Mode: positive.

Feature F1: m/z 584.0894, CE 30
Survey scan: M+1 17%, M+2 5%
strong: 97.0285 [C5H5O2+] | weak: 405.0096 [C9H15N2O12P2+ (loss of C6H13NO5)] 274.9717 [C5H9O9P2+] 307.0326 [C9H12N2O8P+] 292.9819 [C5H11O10P2+] 227.0666 [C9H11N2O5+]
Annotation: Neutral formula C15H24N2O17P2 ([M+NH4]+); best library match Uridine diphosphate glucose, SMILES C1(O)C(OP(=O)(O)OP(=O)(O)OCC2OC(n3ccc(O)nc3=O)C(O)C2O)OC(CO)C(O)C1O. A positional isomer or stereoisomer could give the same spectrum. Retention 10.0 min.

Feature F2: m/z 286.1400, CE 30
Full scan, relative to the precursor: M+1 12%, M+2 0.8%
strong: 185.0920 [C8H13N2O3+ (loss of C4H7NO2)] 286.1396 [precursor] | weak: 114.0550 [C5H8NO2+ (loss of C7H12N2O3)] 168.1132 196.1082 240.1341 141.1022 124.0757
Annotation: The ion is C12H20N3O5+. Likely class: Carboxylic acids and derivatives. Retention 10.0 min.

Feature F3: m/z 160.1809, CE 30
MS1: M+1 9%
strong: 72.0808 [C4H10N+ (loss of C4H12N2)] 160.1808 [precursor] | weak: 126.1278 89.1074 [C4H13N2+ (loss of C4H9N)] 143.1543 [C8H19N2+ (loss of NH3)] 96.0808 95.0492 142.9961
Annotation: The ion is C8H22N3+. Likely class: Organonitrogen compounds. Retention 10.0 min.

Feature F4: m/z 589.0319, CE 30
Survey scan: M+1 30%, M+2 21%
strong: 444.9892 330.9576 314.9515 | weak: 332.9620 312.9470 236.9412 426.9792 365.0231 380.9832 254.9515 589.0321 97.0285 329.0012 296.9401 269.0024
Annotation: Not annotated. Retention 10.0 min.

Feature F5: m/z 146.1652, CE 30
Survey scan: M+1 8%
strong: 72.0809 [C4H10N+ (loss of C3H10N2)] 112.1123 | weak: 129.1387 [C7H17N2+ (loss of NH3)] 146.1652 [precursor] 75.0919 [C3H11N2+ (loss of C4H9N)] 58.0654 [C3H8N+ (loss of C4H12N2)] 135.9585 140.0425
Annotation: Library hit: spermidine; C7H19N3; [M+H]+; NCCCCNCCCN. Class: Organic nitrogen compounds / Organonitrogen compounds. Retention 10.1 min.

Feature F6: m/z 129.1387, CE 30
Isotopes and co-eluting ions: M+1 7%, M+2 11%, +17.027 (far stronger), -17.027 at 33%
strong: 112.1121 [C7H14N+ (loss of NH3)] 129.1386 [precursor] 84.0809 [C5H10N+ (loss of C2H7N)] | weak: 58.0654 [C3H8N+ (loss of C4H9N)] 72.0809 [C4H10N+ (loss of C3H7N)] 61.0108 83.0605
Annotation: The ion is C7H17N2+. Retention 10.1 min.

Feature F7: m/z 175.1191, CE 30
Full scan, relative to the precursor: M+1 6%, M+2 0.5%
strong: 175.1191 [precursor] 60.0559 70.0653 [C4H8N+ (loss of C2H7N3O2)] 116.0707 [C5H10NO2+ (loss of CH5N3)] | weak: 158.0925 [C6H12N3O2+ (loss of NH3)] 130.0975 [C5H12N3O+ (loss of CH3NO)] 112.0870 [C5H10N3+ (loss of CH5NO2)] 157.1086 [C6H13N4O+ (loss of H2O)] 72.0808 [C4H10N+ (loss of C2H5N3O2)] 114.1025 [C5H12N3+ (loss of CH3NO2)] 115.0865 [C5H11N2O+ (loss of CH4N2O)]
Annotation: Neutral formula C6H14N4O2 ([M+H]+); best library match Arginine, SMILES NC(N)=NCCCC(N)C(=O)O. Retention 10.1 min.

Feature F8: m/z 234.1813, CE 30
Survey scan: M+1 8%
strong: 234.1813 [precursor] 88.0758 [C4H10NO+ (loss of C6H14N2O2)] 217.1548 [C10H21N2O3+ (loss of NH3)] 130.0863 [C6H12NO2+ (loss of C4H12N2O)] 84.0809 [C5H10N+ (loss of C5H14N2O3)] | weak: 70.0652 [C4H8N+ (loss of C6H16N2O3)] 172.1335 [C9H18NO2+ (loss of CH6N2O)] 147.1128 [C6H15N2O2+ (loss of C4H9NO)] 198.1607
Annotation: Likely formula C10H23N3O3 ([M+H]+, ion C10H24N3O3+). Likely class: Carboxylic acids and derivatives. Retention 10.2 min.
Structure candidates for C10H23N3O3 [M+H]+, most likely first: Hypusine, NCCC(O)CNCCCCC(N)C(=O)O: 0.30; NCC(O)CCNCCCCC(N)C(=O)O (in silico): 0.09; other: 0.61

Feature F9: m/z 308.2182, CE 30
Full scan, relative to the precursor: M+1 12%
strong: 308.2182 [precursor] 129.1387 [C7H17N2+ (loss of C6H13NO5)] 112.1122 [C7H14N+ (loss of C6H16N2O5)] | weak: 72.0809 [C4H10N+] 216.1233 [C10H18NO4+ (loss of C3H12N2O)] 84.0809 [C5H10N+] 272.1972 [C13H26N3O3+ (loss of 2 H2O)] 234.1337 [C10H20NO5+ (loss of C3H10N2)] 290.2076 [C13H28N3O4+ (loss of H2O)] 185.1287 146.1652 [C7H20N3+ (loss of C6H10O5)] 98.0966 [C6H12N+] 221.1498 [C9H21N2O4+ (loss of C4H9NO)] 239.1601 [C9H23N2O5+ (loss of C4H7N)] 198.1127 [C10H16NO3+ (loss of C3H14N2O2)] 176.0918 [C7H14NO4+ (loss of C6H16N2O)] 203.1393 [C9H19N2O3+ (loss of C4H11NO2)] 115.1232 [C6H15N2+ (loss of C7H15NO5)]
Annotation: Likely formula C13H29N3O5 ([M+H]+, ion C13H30N3O5+). Likely class: Organooxygen compounds. Retention 10.4 min.

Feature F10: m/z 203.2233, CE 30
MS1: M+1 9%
strong: 129.1386 [C7H17N2+ (loss of C3H10N2)] 112.1121 203.2232 [precursor] | weak: 72.0809 [C4H10N+ (loss of C6H17N3)] 84.0809 [C5H10N+ (loss of C5H17N3)] 58.0654 [C3H8N+ (loss of C7H19N3)] 115.0867 139.1311 115.1230
Annotation: Level 2: Spermine | C10H26N4 | [M+H]+ | NCCCNCCCCNCCCN. Class: Organic nitrogen compounds > Organonitrogen compounds. Retention 10.4 min.

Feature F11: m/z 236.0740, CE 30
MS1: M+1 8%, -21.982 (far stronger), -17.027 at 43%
strong: 219.0478 [C12H11O2S+ (loss of NH3)] 141.0010 [C6H5O2S+ (loss of C6H9N)] | weak: 95.0488 [C6H7O+ (loss of C6H7NOS)] 101.9981 96.0798 61.9519
Annotation: Diphenylsulfone, O=S(=O)(c1ccccc1)c1ccccc1; C12H10O2S, [M+NH4]+. No standard was run. Retention 10.5 min.
Structure candidates for C12H10O2S [M+NH4]+, most likely first: Diphenylsulfone, O=S(=O)(c1ccccc1)c1ccccc1: 0.95; other: 0.05

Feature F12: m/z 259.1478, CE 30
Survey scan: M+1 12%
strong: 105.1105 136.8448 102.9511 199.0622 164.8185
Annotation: Unassigned. Retention 10.7 min.

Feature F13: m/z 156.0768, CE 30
strong: 110.0713 [C5H8N3+ histidine immonium] 111.0917 156.0769 [precursor] | weak: 95.0603 [C5H7N2+ (loss of CH3NO2)] 84.0808 [C5H10N+ (loss of CN2O2)] 112.0764 83.0604
Annotation: histidine, NC(Cc1c[nH]cn1)C(=O)O; C6H9N3O2, [M+H]+. No standard was run. Likely class: Carboxylic acids and derivatives. Retention 11.0 min.
Structure candidates for C6H9N3O2 [M+H]+, most likely first: histidine, NC(Cc1c[nH]cn1)C(=O)O: 0.91; other: 0.09

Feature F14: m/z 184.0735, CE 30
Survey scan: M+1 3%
strong: 184.0735 [precursor] 86.0965 [C5H12N+ (loss of H3PO4)] | weak: 125.0000 [C2H6O4P+ (loss of C3H9N)] 101.9500 60.0810 [C3H10N+ protonated trimethylamine] 137.9709 119.9606 155.9815 160.9869
Annotation: Phosphocholine, C[N+](C)(C)CCOP(=O)([O-])O; C5H15NO4P, [M]+. No standard was run. Retention 11.0 min.
Structure candidates for C5H14NO4P [M]+, most likely first: Phosphocholine, C[N+](C)(C)CCOP(=O)([O-])O: 0.98; other: 0.02

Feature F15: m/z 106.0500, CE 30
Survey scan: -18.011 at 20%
strong: 60.0447 [C2H6NO+ (loss of CH2O2)] | weak: 88.0393 [C3H6NO2+ (loss of H2O)] 60.9263 106.0502 [precursor] 64.9275 81.9342
Annotation: The ion is C3H8NO3+. Retention 11.4 min.

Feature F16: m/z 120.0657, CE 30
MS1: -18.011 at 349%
strong: 74.0601 [C3H8NO+ (loss of CH2O2)] 56.0498 [C3H6N+ (loss of CH2O2 + H2O)]
Annotation: Likely formula C4H9NO3 ([M+H]+, ion C4H10NO3+). Retention 11.9 min.
Structure candidates for C4H9NO3 [M+H]+, most likely first: threonine, CC(O)C(N)C(=O)O: 0.07; 2-amino-2-hydroxybutanoic acid, CCC(N)(O)C(=O)O: 0.07; 2-(hydroxymethylamino)propanoic acid, CC(NCO)C(=O)O: 0.06; 2-(hydroxyamino)butanoic acid, CCC(NO)C(=O)O: 0.06; other: 0.74

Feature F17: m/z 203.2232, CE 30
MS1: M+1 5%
strong: 129.1386 [C7H17N2+ (loss of C3H10N2)] 112.1121 203.2231 [precursor] | weak: 139.1313 72.0809 [C4H10N+ (loss of C6H17N3)] 84.0807 [C5H10N+ (loss of C5H17N3)] 58.0653 [C3H8N+ (loss of C7H19N3)]
Annotation: Neutral formula C10H26N4 ([M+H]+); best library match Spermine, SMILES NCCCNCCCCNCCCN. Retention 12.0 min.

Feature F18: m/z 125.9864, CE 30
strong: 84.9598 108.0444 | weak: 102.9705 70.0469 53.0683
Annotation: Unassigned. Retention 12.2 min.

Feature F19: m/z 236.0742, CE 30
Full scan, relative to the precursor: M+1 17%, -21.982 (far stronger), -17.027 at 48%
strong: 219.0477 [C12H11O2S+ (loss of NH3)] 141.0003 [C6H5O2S+ (loss of C6H9N)] | weak: 220.0142 95.0492 [C6H7O+ (loss of C6H7NOS)] 193.8951 146.9948 160.1012 220.0949 104.1091
Annotation: Diphenylsulfone, O=S(=O)(c1ccccc1)c1ccccc1; C12H10O2S, [M+NH4]+. No standard was run. Likely class: Benzene and substituted derivatives. Retention 12.9 min.
Structure candidates for C12H10O2S [M+NH4]+, most likely first: Diphenylsulfone, O=S(=O)(c1ccccc1)c1ccccc1: 0.94; other: 0.06

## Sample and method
Sample origin: Arabidopsis thaliana
Mass spectrometer: Thermo Q Exactive HF hybrid Orbitrap
Method: HILIC amide, positive mode
Material: plant tissue
Title: Arabidopsis Nit1 knockout metabolomics
Accession: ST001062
